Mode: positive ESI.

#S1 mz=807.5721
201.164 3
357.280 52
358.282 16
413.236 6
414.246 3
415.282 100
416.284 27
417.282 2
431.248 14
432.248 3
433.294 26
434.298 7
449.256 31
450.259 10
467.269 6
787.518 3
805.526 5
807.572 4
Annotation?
Composition C48H80NaO8+; not identified further. Likely class: Steroids and steroid derivatives. Confidence 1.00. RT 311 s.
Annotated peaks: m/z 807.572 precursor; m/z 449.256 C25H37O7+; m/z 357.280 C24H37O2+

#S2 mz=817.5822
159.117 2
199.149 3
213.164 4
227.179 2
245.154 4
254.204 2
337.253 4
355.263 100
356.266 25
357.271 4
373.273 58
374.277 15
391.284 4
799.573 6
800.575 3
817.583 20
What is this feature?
Tentative composition C48H81O10+. Confidence 0.72. RT 271 s.
Annotated peaks: m/z 817.583 precursor; m/z 799.573 C48H79O9+; m/z 391.284 C24H39O4+; m/z 373.273 C24H37O3+; m/z 355.263 C24H35O2+; m/z 337.253 C24H33O+; m/z 245.154 C16H21O2+; m/z 213.164 C16H21+
Ranked candidates for C24H40O5 [2M+H]+: cholic acid, CC(CCC(=O)O)C1CCC2C3C(O)CC4CC(O)CCC4(C)C3CC(O)C12C, p=30%; something else, p=70%

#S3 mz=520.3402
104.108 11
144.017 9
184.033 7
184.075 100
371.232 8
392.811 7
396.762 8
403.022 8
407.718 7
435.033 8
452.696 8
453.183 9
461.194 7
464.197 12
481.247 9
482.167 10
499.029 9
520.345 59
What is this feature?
LPC 18:2, C26H50NO7P, [M+H]+; lysophosphatidylcholine by its class-specific fragments. RT 342 s.
Annotated peaks: m/z 520.345 precursor; m/z 184.075 C12H10NO+; m/z 104.108 C5H14NO+

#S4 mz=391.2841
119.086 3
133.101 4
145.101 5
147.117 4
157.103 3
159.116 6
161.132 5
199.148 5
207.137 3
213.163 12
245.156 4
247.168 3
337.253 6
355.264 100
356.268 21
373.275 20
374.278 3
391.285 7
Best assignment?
Neutral formula C24H40O5 ([M+H-H2O]+); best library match cholic acid, SMILES CC(CCC(=O)O)C1CCC2C3C(O)CC4CC(O)CCC4(C)C3CC(O)C12C. Alternative with the same formula: CC(CCC(=O)O)C1CCC2(O)C3C(O)CC4CC(O)CCC4(C)C3CCC12C. RT 272 s.
Annotated peaks: m/z 391.285 precursor; m/z 373.275 C24H37O3+; m/z 355.264 C24H35O2+; m/z 337.253 C24H33O+; m/z 247.168 C16H23O2+; m/z 213.163 C16H21+; m/z 207.137 C13H19O2+; m/z 199.148 C15H19+; m/z 161.132 C12H17+; m/z 159.116 C12H15+; m/z 147.117 C11H15+; m/z 145.101 C11H13+; m/z 133.101 C10H13+; m/z 119.086 C9H11+

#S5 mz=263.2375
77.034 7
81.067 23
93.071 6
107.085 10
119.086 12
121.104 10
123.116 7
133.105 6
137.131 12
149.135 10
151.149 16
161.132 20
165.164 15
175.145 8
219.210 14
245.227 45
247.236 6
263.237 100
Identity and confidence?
Composition C18H31O+; not identified further. Confidence 1.00. RT 358 s.
Annotated peaks: m/z 263.237 precursor; m/z 245.227 C18H29+; m/z 219.210 C16H27+; m/z 165.164 C12H21+; m/z 161.132 C12H17+; m/z 151.149 C11H19+; m/z 123.116 C9H15+; m/z 119.086 C9H11+; m/z 107.085 C8H11+; m/z 93.071 C7H9+

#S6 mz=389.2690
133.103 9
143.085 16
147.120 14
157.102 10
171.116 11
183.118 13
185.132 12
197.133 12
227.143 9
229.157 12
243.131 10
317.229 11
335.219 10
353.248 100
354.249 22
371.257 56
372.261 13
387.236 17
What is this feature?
Composition C24H37O4+; not identified further. Likely class: Steroids and steroid derivatives. Confidence 1.00. RT 216 s.
Annotated peaks: m/z 371.257 C24H35O3+; m/z 353.248 C24H33O2+; m/z 317.229 C24H29+; m/z 227.143 C16H19O+; m/z 197.133 C15H17+; m/z 185.132 C14H17+; m/z 183.118 C14H15+; m/z 171.116 C13H15+; m/z 157.102 C12H13+; m/z 143.085 C11H11+

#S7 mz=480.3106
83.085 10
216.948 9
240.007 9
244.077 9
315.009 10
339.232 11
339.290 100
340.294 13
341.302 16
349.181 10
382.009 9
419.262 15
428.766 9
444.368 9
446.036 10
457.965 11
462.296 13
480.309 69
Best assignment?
Fragments are those of a lysophosphatidylethanolamine. Mass fits LPE 18:1, C23H46NO7P, as [M+H]+. RT 363 s.
Annotated peaks: m/z 480.309 precursor; m/z 462.296 C23H45NO6P+; m/z 339.290 C21H39O3+; m/z 83.085 C6H11+

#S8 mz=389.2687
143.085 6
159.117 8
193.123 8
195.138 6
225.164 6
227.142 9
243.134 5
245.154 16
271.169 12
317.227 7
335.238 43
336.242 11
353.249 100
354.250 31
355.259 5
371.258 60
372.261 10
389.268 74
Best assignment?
Composition C24H37O4+; not identified further. Likely class: Steroids and steroid derivatives. Confidence 1.00. RT 253 s.
Annotated peaks: m/z 389.268 precursor; m/z 371.258 C24H35O3+; m/z 353.249 C24H33O2+; m/z 335.238 C24H31O+; m/z 317.227 C24H29+; m/z 271.169 C18H23O2+; m/z 245.154 C16H21O2+; m/z 227.142 C16H19O+; m/z 225.164 C17H21+; m/z 195.138 C12H19O2+; m/z 193.123 C12H17O2+; m/z 159.117 C12H15+; m/z 143.085 C11H11+

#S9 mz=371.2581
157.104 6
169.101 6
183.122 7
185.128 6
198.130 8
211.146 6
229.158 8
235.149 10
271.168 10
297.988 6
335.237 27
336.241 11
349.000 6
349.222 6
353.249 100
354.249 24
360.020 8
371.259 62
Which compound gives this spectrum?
Composition C24H35O3+; not identified further. Confidence 0.92. RT 231 s.
Annotated peaks: m/z 371.259 precursor; m/z 353.249 C24H33O2+; m/z 335.237 C24H31O+; m/z 271.168 C18H23O2+; m/z 229.158 C16H21O+; m/z 169.101 C13H13+

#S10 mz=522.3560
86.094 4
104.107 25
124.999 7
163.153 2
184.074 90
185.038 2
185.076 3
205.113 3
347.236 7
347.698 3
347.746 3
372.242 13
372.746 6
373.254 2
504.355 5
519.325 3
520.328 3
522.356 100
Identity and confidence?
Lipid: LPC 18:1 (C26H52NO7P, [M+H]+). RT 378 s.
Annotated peaks: m/z 522.356 precursor; m/z 347.236 C18H36O4P+; m/z 184.074 C5H15NO4P+; m/z 124.999 C2H6O4P+; m/z 104.107 C5H14NO+

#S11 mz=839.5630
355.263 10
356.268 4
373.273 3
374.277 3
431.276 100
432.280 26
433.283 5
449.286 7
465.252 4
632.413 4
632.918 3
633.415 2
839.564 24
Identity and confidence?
Composition C48H80NaO10+; not identified further. Confidence 1.00. RT 274 s.

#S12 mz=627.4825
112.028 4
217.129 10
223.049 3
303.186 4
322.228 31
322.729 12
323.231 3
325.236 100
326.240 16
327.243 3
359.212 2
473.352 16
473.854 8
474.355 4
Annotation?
Composition C34H68NaO8+; not identified further. Likely class: Glycerolipids. Confidence 0.99. RT 376 s.

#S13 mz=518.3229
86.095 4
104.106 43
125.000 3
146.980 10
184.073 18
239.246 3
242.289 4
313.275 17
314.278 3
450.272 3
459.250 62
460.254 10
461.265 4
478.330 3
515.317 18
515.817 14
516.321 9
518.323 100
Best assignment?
Composition C24H50NNaO7P+; not identified further. Likely class: Glycerophospholipids. Confidence 1.00. RT 366 s.
Annotated peaks: m/z 518.323 precursor; m/z 461.265 C21H43NaO7P+; m/z 459.250 C21H41NaO7P+; m/z 313.275 C19H37O3+; m/z 104.106 C5H14NO+

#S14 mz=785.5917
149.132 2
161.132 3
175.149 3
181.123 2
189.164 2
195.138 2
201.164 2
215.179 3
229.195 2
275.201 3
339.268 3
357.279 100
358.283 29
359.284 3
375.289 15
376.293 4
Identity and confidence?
Composition C48H81O8+; not identified further. Likely class: Steroids and steroid derivatives. Confidence 1.00. RT 311 s.
Annotated peaks: m/z 375.289 C24H39O3+; m/z 357.279 C24H37O2+

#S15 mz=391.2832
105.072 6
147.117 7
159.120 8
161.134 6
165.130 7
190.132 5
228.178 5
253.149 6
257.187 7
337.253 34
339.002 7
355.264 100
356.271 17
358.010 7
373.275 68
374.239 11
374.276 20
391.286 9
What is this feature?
Composition C24H39O4+; not identified further. Likely class: Steroids and steroid derivatives. Confidence 0.92. RT 293 s.
Annotated peaks: m/z 391.286 precursor; m/z 373.275 C24H37O3+; m/z 356.271 C24H36O2+•; m/z 355.264 C24H35O2+; m/z 337.253 C24H33O+; m/z 161.134 C12H17+; m/z 147.117 C11H15+

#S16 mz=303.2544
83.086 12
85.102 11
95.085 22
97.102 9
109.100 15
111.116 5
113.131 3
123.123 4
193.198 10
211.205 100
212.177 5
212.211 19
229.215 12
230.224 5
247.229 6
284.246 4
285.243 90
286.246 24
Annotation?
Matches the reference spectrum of MG 14:0: C17H34O4, ion [M+H]+. RT 375 s.
Annotated peaks: m/z 285.243 C17H33O3+; m/z 229.215 C14H29O2+; m/z 211.205 C14H27O+; m/z 111.116 C8H15+; m/z 109.100 C8H13+; m/z 97.102 C7H13+; m/z 95.085 C7H11+; m/z 85.102 C6H13+; m/z 83.086 C6H11+

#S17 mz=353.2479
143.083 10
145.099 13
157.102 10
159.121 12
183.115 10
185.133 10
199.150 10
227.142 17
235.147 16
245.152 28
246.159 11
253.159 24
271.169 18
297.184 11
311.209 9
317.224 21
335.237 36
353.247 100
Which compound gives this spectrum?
Composition C24H33O2+; not identified further. Likely class: Steroids and steroid derivatives. Possibly formed in the source. Confidence 0.99. RT 253 s.
Annotated peaks: m/z 353.247 precursor; m/z 335.237 C24H31O+; m/z 317.224 C24H29+; m/z 297.184 C20H25O2+; m/z 271.169 C18H23O2+; m/z 253.159 C18H21O+; m/z 235.147 C18H19+; m/z 227.142 C16H19O+; m/z 199.150 C15H19+; m/z 185.133 C14H17+; m/z 157.102 C12H13+

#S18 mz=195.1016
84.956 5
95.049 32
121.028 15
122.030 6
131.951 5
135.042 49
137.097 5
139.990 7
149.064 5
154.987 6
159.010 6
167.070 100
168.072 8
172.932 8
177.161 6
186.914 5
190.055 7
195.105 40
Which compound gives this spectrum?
C11H15O3+; most likely C11H14O3 as [M+H]+. No structure assigned. Confidence 0.91. RT 301 s.
Annotated peaks: m/z 167.070 C9H11O3+; m/z 137.097 C9H13O+; m/z 121.028 C7H5O2+; m/z 95.049 C6H7O+
Ranked candidates for C11H14O3 [M+H]+: Butyl paraben, CCCCOC(=O)c1ccc(O)cc1, p=14%; Ethyl 4-ethoxybenzoate, CCOC(=O)c1ccc(OCC)cc1, p=4%; something else, p=82%

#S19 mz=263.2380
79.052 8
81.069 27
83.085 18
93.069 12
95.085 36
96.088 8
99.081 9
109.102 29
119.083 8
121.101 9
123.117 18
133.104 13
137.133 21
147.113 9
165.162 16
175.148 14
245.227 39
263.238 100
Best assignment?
Composition C18H31O+; not identified further. Likely class: Fatty Acyls. Possibly formed in the source. Confidence 1.00. RT 399 s.
Annotated peaks: m/z 263.238 precursor; m/z 245.227 C18H29+; m/z 175.148 C13H19+; m/z 137.133 C10H17+; m/z 123.117 C9H15+; m/z 121.101 C9H13+; m/z 109.102 C8H13+; m/z 99.081 C6H11O+; m/z 95.085 C7H11+; m/z 93.069 C7H9+; m/z 83.085 C6H11+; m/z 81.069 C6H9+

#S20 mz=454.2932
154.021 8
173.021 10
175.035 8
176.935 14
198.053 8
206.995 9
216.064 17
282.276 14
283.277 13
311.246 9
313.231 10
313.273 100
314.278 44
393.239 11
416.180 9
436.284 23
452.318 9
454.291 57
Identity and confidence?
lysophosphatidylethanolamine; LPE 16:0; C21H44NO7P; [M+H]+. The spectrum gives chain length, not branching or attachment site. RT 353 s.
Annotated peaks: m/z 454.291 precursor; m/z 436.284 C21H43NO6P+; m/z 393.239 C19H38O6P+; m/z 313.273 C19H37O3+; m/z 216.064 C5H15NO6P+; m/z 198.053 C5H13NO5P+; m/z 173.021 C3H10O6P+

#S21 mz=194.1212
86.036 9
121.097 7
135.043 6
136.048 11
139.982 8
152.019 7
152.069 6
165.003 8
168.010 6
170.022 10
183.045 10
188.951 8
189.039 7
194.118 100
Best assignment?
No confident match or formula. RT 150 s.

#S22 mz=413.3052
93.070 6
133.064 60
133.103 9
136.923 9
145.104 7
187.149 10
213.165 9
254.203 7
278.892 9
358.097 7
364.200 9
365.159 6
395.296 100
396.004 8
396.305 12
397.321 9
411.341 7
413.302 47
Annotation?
Composition C27H41O3+; not identified further. Confidence 0.97. RT 321 s.
Annotated peaks: m/z 413.302 precursor; m/z 396.305 C27H40O2+•; m/z 395.296 C27H39O2+; m/z 213.165 C16H21+; m/z 187.149 C14H19+; m/z 133.064 C9H9O+; m/z 93.070 C7H9+

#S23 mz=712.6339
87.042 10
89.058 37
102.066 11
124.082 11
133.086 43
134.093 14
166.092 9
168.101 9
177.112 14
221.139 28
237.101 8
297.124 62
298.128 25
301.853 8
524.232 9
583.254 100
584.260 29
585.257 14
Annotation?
Unknown. RT 259 s.

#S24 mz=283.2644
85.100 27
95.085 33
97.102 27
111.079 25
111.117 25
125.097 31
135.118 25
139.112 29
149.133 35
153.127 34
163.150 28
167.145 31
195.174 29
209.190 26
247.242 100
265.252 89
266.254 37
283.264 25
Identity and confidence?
Composition C18H35O2+; not identified further. Confidence 1.00. RT 380 s.
Annotated peaks: m/z 283.264 precursor; m/z 265.252 C18H33O+; m/z 247.242 C18H31+; m/z 209.190 C14H25O+; m/z 195.174 C13H23O+; m/z 153.127 C10H17O+; m/z 149.133 C11H17+; m/z 139.112 C9H15O+; m/z 135.118 C10H15+; m/z 125.097 C8H13O+; m/z 111.117 C8H15+; m/z 97.102 C7H13+; m/z 95.085 C7H11+; m/z 85.100 C6H13+

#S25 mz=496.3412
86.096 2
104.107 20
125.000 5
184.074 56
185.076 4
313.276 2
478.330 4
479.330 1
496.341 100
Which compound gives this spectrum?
Level 3: LPC 16:0 | C24H50NO7P | [M+H]+. RT 366 s.
Annotated peaks: m/z 496.341 precursor; m/z 478.330 C24H49NO6P+; m/z 184.074 C5H15NO4P+; m/z 125.000 C2H6O4P+; m/z 104.107 C5H14NO+

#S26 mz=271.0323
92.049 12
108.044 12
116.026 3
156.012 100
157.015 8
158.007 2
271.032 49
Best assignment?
sulfamethizole, C9H10N4O2S2, [M+H]+, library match (level 2). SMILES Cc1nnc(NS(=O)(=O)c2ccc(N)cc2)s1. (Benzenoids / Benzene and substituted derivatives). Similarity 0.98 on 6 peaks. RT 132 s.
Annotated peaks: m/z 271.032 precursor; m/z 156.012 C6H6NO2S+; m/z 108.044 C6H6NO+; m/z 92.049 C6H6N+

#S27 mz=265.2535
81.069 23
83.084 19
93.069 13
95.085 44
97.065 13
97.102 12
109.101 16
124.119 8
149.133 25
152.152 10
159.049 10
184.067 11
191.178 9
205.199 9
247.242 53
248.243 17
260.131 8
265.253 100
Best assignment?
Composition C18H33O+; not identified further. Confidence 1.00. RT 379 s.
Annotated peaks: m/z 265.253 precursor; m/z 247.242 C18H31+; m/z 191.178 C14H23+; m/z 149.133 C11H17+; m/z 109.101 C8H13+; m/z 97.102 C7H13+; m/z 97.065 C6H9O+; m/z 95.085 C7H11+; m/z 93.069 C7H9+; m/z 83.084 C6H11+; m/z 81.069 C6H9+

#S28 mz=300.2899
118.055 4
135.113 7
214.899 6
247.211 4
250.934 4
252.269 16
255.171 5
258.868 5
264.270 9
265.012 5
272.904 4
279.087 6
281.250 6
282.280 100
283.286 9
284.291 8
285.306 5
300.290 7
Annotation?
Composition C18H38NO2+; not identified further. Confidence 1.00. RT 323 s.
Annotated peaks: m/z 300.290 precursor; m/z 282.280 C18H36NO+; m/z 264.270 C18H34N+; m/z 252.269 C17H34N+

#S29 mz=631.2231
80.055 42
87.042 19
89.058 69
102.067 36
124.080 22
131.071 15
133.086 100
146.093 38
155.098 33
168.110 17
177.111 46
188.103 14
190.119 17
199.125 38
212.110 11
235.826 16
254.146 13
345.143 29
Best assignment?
Unknown. RT 262 s.

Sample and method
Organism: Homo sapiens
Mass spectrometer: impact
Preparation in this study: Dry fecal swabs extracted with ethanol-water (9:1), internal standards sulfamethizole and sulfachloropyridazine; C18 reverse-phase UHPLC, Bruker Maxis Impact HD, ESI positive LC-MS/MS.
Time: day 0
Clinical group: healthy
Extract: ethanol-water (9:1)
Method: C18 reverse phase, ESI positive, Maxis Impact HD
Material: feces
Study: Malawi Legume Study
Accession: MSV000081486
